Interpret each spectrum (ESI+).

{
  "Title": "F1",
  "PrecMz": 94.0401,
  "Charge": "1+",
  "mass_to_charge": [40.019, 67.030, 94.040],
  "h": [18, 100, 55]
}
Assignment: Likely formula C4H3N3 ([M+H]+, ion C4H4N3+). Estimated probability 0.99.
Structure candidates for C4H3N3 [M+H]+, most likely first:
  1H-imidazole-5-carbonitrile, N#Cc1cnc[nH]1, p=0.08
  2-(aminomethylidene)propanedinitrile, N#CC(C#N)=CN, p=0.07
  other, p=0.85
Peaks:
  67.030: C3H3N2+ loss of HCN
  94.040: C4H4N3+ (precursor)

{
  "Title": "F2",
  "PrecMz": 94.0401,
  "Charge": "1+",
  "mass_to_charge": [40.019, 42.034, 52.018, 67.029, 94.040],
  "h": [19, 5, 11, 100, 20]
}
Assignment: Likely formula C4H3N3 ([M+H]+, ion C4H4N3+). Estimated probability 0.99.
Structure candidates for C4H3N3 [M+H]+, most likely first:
  1H-imidazole-5-carbonitrile, N#Cc1cnc[nH]1, p=0.08
  2-(aminomethylidene)propanedinitrile, N#CC(C#N)=CN, p=0.07
  other, p=0.85
Peaks:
  40.019: C2H2N+ loss of C2H2N2
  52.018: C3H2N+ loss of CH2N2
  67.029: C3H3N2+ loss of HCN
  94.040: C4H4N3+ (precursor)

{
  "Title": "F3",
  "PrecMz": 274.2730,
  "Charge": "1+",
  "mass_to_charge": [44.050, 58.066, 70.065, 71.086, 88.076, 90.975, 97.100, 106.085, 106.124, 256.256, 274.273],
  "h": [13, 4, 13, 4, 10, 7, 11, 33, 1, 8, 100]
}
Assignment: The ion is C16H36NO2+. Estimated probability 1.00.
Structure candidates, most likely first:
  Palmitic acid, CCCCCCCCCCCCCCCC(=O)O as [M+NH4]+, p=0.30
  2-(2-dodecoxyethoxy)ethanamine, CCCCCCCCCCCCOCCOCCN as [M+H]+, p=0.05
  Methyl pentadecanoate, CCCCCCCCCCCCCCC(=O)OC as [M+NH4]+, p=0.05
  Lauryldiethanolamine, CCCCCCCCCCCCN(CCO)CCO as [M+H]+, p=0.04
  other, p=0.56
Peaks:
  44.050: C2H6N+
  58.066: C3H8N+
  70.065: C4H8N+
  71.086: C5H11+
  88.076: C4H10NO+ loss of C12H26O
  106.085: C4H12NO2+ loss of C12H24
  274.273: C16H36NO2+ (precursor)

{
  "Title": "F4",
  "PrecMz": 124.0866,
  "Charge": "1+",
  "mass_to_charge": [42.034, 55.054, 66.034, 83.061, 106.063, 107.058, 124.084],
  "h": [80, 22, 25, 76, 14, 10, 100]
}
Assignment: Not annotated.

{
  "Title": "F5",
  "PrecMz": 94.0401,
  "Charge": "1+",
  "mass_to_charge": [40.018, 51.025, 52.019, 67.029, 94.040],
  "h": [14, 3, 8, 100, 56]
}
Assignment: Likely formula C4H3N3 ([M+H]+, ion C4H4N3+). Estimated probability 0.99.
Structure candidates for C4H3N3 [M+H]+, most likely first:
  1H-imidazole-5-carbonitrile, N#Cc1cnc[nH]1, p=0.08
  2-(aminomethylidene)propanedinitrile, N#CC(C#N)=CN, p=0.07
  other, p=0.85
Peaks:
  40.018: C2H2N+ loss of C2H2N2
  52.019: C3H2N+ loss of CH2N2
  67.029: C3H3N2+ loss of HCN
  94.040: C4H4N3+ (precursor)

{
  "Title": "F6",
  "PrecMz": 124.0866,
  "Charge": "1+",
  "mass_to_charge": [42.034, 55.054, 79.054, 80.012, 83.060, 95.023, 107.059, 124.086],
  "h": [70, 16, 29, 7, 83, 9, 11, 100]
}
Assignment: The ion is C6H10N3+. Estimated probability 1.00.
Peaks:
  42.034: C2H4N+ loss of C4H6N2
  55.054: C4H7+ loss of C2H3N3
  83.060: C4H7N2+ loss of C2H3N
  124.086: C6H10N3+ (precursor)

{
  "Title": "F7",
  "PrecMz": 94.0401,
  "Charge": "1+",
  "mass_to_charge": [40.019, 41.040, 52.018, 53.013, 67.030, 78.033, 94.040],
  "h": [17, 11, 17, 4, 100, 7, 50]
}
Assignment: Likely formula C4H3N3 ([M+H]+, ion C4H4N3+). Estimated probability 0.98.
Structure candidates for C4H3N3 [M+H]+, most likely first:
  1H-imidazole-5-carbonitrile, N#Cc1cnc[nH]1, p=0.08
  2-(aminomethylidene)propanedinitrile, N#CC(C#N)=CN, p=0.07
  other, p=0.85
Peaks:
  40.019: C2H2N+ loss of C2H2N2
  52.018: C3H2N+ loss of CH2N2
  67.030: C3H3N2+ loss of HCN
  94.040: C4H4N3+ (precursor)

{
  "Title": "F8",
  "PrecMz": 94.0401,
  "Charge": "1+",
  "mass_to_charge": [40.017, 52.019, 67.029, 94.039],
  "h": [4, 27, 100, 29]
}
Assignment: Likely formula C4H3N3 ([M+H]+, ion C4H4N3+). Estimated probability 0.99.
Structure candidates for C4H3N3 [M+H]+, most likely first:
  1H-imidazole-5-carbonitrile, N#Cc1cnc[nH]1, p=0.08
  2-(aminomethylidene)propanedinitrile, N#CC(C#N)=CN, p=0.07
  other, p=0.85
Peaks:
  40.017: C2H2N+ loss of C2H2N2
  52.019: C3H2N+ loss of CH2N2
  67.029: C3H3N2+ loss of HCN

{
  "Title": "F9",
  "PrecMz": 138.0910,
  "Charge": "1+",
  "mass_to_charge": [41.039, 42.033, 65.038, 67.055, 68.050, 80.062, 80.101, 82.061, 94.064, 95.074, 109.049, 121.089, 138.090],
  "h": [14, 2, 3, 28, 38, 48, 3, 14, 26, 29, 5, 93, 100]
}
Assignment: The ion is C8H12NO+. Estimated probability 0.98.
Structure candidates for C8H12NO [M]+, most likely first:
  1-hydroxy-3,4,5-trimethylpyridin-1-ium, Cc1c[n+](O)cc(C)c1C, p=0.21
  1-hydroxy-2,3,4-trimethylpyridin-1-ium, Cc1cc[n+](O)c(C)c1C, p=0.17
  1-hydroxy-2,4,6-trimethylpyridin-1-ium, Cc1cc(C)[n+](O)c(C)c1, p=0.14
  1-hydroxy-2,3,6-trimethylpyridin-1-ium, Cc1ccc(C)[n+](O)c1C, p=0.14
  CCc1ccc(C)[n+](O)c1 (in silico), p=0.04
  other, p=0.30
Peaks:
  41.039: C3H5+ loss of C5H7NO
  67.055: C5H7+ loss of C3H5NO
  68.050: C4H6N+ loss of C4H6O
  94.064: C6H8N+ loss of C2H4O
  121.089: C8H11N+•
  138.090: C8H12NO+ (precursor)

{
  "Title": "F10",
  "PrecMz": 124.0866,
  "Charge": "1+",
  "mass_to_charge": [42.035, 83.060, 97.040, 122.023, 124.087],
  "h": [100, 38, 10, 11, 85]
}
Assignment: The ion is C6H10N3+. Estimated probability 1.00.
Peaks:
  42.035: C2H4N+ loss of C4H6N2
  83.060: C4H7N2+ loss of C2H3N
  124.087: C6H10N3+ (precursor)

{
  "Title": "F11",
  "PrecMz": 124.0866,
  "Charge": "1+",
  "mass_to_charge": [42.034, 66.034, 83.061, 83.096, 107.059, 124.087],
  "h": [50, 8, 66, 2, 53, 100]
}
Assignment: The ion is C6H10N3+. Estimated probability 1.00.
Peaks:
  42.034: C2H4N+ loss of C4H6N2
  66.034: C4H4N+ loss of C2H6N2
  83.061: C4H7N2+ loss of C2H3N
  107.059: C6H7N2+ loss of NH3
  124.087: C6H10N3+ (precursor)

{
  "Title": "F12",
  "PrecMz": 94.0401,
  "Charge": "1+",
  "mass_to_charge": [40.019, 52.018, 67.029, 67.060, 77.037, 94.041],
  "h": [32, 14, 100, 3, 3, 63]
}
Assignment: Likely formula C4H3N3 ([M+H]+, ion C4H4N3+). Estimated probability 0.99.
Structure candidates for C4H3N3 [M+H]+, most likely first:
  1H-imidazole-5-carbonitrile, N#Cc1cnc[nH]1, p=0.08
  2-(aminomethylidene)propanedinitrile, N#CC(C#N)=CN, p=0.07
  other, p=0.85
Peaks:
  40.019: C2H2N+ loss of C2H2N2
  52.018: C3H2N+ loss of CH2N2
  67.029: C3H3N2+ loss of HCN
  94.041: C4H4N3+ (precursor)

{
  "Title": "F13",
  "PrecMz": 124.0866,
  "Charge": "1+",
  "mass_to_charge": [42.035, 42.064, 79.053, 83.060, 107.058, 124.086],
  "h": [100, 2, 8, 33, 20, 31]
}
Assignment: The ion is C6H10N3+. Estimated probability 1.00.
Peaks:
  42.035: C2H4N+ loss of C4H6N2
  83.060: C4H7N2+ loss of C2H3N
  124.086: C6H10N3+ (precursor)

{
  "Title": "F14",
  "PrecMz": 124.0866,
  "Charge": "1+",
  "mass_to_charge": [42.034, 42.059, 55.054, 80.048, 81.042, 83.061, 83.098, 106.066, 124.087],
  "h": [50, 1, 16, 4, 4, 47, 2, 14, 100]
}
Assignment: The ion is C6H10N3+. Estimated probability 1.00.
Peaks:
  42.034: C2H4N+ loss of C4H6N2
  55.054: C4H7+ loss of C2H3N3
  83.061: C4H7N2+ loss of C2H3N
  124.087: C6H10N3+ (precursor)

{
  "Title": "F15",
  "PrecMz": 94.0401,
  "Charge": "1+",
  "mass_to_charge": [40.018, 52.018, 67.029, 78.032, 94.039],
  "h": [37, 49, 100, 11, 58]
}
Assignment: Likely formula C4H3N3 ([M+H]+, ion C4H4N3+). Estimated probability 0.99.
Structure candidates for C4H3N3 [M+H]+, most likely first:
  1H-imidazole-5-carbonitrile, N#Cc1cnc[nH]1, p=0.08
  2-(aminomethylidene)propanedinitrile, N#CC(C#N)=CN, p=0.07
  other, p=0.85
Peaks:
  40.018: C2H2N+ loss of C2H2N2
  52.018: C3H2N+ loss of CH2N2
  67.029: C3H3N2+ loss of HCN
  94.039: C4H4N3+ (precursor)

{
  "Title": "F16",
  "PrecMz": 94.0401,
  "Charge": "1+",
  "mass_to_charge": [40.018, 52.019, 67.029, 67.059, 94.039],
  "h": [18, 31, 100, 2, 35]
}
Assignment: Likely formula C4H3N3 ([M+H]+, ion C4H4N3+). Estimated probability 0.99.
Structure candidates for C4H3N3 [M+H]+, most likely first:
  1H-imidazole-5-carbonitrile, N#Cc1cnc[nH]1, p=0.08
  2-(aminomethylidene)propanedinitrile, N#CC(C#N)=CN, p=0.07
  other, p=0.85
Peaks:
  40.018: C2H2N+ loss of C2H2N2
  67.029: C3H3N2+ loss of HCN
  94.039: C4H4N3+ (precursor)

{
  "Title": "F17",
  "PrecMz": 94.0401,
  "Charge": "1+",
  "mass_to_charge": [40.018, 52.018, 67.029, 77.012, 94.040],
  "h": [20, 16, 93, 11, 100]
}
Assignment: Likely formula C4H3N3 ([M+H]+, ion C4H4N3+). Estimated probability 0.99.
Structure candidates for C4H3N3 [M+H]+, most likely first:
  1H-imidazole-5-carbonitrile, N#Cc1cnc[nH]1, p=0.08
  2-(aminomethylidene)propanedinitrile, N#CC(C#N)=CN, p=0.07
  other, p=0.85
Peaks:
  40.018: C2H2N+ loss of C2H2N2
  52.018: C3H2N+ loss of CH2N2
  67.029: C3H3N2+ loss of HCN
  94.040: C4H4N3+ (precursor)

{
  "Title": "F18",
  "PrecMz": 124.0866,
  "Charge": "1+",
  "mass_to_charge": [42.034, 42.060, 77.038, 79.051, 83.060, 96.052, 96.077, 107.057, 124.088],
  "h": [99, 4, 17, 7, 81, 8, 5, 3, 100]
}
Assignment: The ion is C6H10N3+. Estimated probability 1.00.
Peaks:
  42.034: C2H4N+ loss of C4H6N2
  83.060: C4H7N2+ loss of C2H3N
  124.088: C6H10N3+ (precursor)

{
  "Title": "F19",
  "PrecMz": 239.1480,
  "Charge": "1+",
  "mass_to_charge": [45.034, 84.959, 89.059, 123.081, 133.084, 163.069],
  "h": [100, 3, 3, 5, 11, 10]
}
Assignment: Likely formula C10H22O6 ([M+H]+, ion C10H23O6+). Estimated probability 0.95.
Structure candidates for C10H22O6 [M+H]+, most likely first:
  pentaethylene glycol, OCCOCCOCCOCCOCCO, p=0.30
  other, p=0.70
Peaks:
  45.034: C2H5O+ loss of C8H18O5
  123.081: C8H11O+ loss of C2H12O5

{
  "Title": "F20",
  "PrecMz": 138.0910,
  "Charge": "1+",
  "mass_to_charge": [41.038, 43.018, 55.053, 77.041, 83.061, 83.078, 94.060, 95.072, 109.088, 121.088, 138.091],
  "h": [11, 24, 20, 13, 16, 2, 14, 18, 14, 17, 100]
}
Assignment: The ion is C8H12NO+. Estimated probability 0.91.
Peaks:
  41.038: C3H5+ loss of C5H7NO
  43.018: C2H3O+ loss of C6H9N
  55.053: C4H7+ loss of C4H5NO
  121.088: C8H11N+•
  138.091: C8H12NO+ (precursor)

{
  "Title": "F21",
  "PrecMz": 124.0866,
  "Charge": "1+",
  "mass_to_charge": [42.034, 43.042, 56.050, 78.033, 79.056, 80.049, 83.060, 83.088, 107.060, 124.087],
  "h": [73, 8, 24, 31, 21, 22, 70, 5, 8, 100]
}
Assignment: The ion is C6H10N3+. Estimated probability 1.00.
Peaks:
  42.034: C2H4N+ loss of C4H6N2
  56.050: C3H6N+ loss of C3H4N2
  80.049: C5H6N+ loss of CH4N2
  83.060: C4H7N2+ loss of C2H3N
  107.060: C6H7N2+ loss of NH3
  124.087: C6H10N3+ (precursor)

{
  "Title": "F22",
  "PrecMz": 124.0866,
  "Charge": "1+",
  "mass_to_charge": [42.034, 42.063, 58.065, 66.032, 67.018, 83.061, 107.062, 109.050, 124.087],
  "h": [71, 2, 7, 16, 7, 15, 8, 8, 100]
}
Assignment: Likely formula C6H9N3 ([M+H]+, ion C6H10N3+). Estimated probability 0.97.
Structure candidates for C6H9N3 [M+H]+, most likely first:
  2,4,6-trimethyl-1,3,5-triazine, Cc1nc(C)nc(C)n1, p=0.15
  Cyanomethine, Cc1cc(N)nc(C)n1, p=0.09
  2,5-dimethylpyrimidin-4-amine, Cc1ncc(C)c(N)n1, p=0.03
  other, p=0.73
Peaks:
  42.034: C2H4N+ loss of C4H6N2
  58.065: C3H8N+ loss of C3H2N2
  83.061: C4H7N2+ loss of C2H3N
  124.087: C6H10N3+ (precursor)

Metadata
Source: Homo sapiens
Instrument: 6545 Q-TOF LC/MS
Project: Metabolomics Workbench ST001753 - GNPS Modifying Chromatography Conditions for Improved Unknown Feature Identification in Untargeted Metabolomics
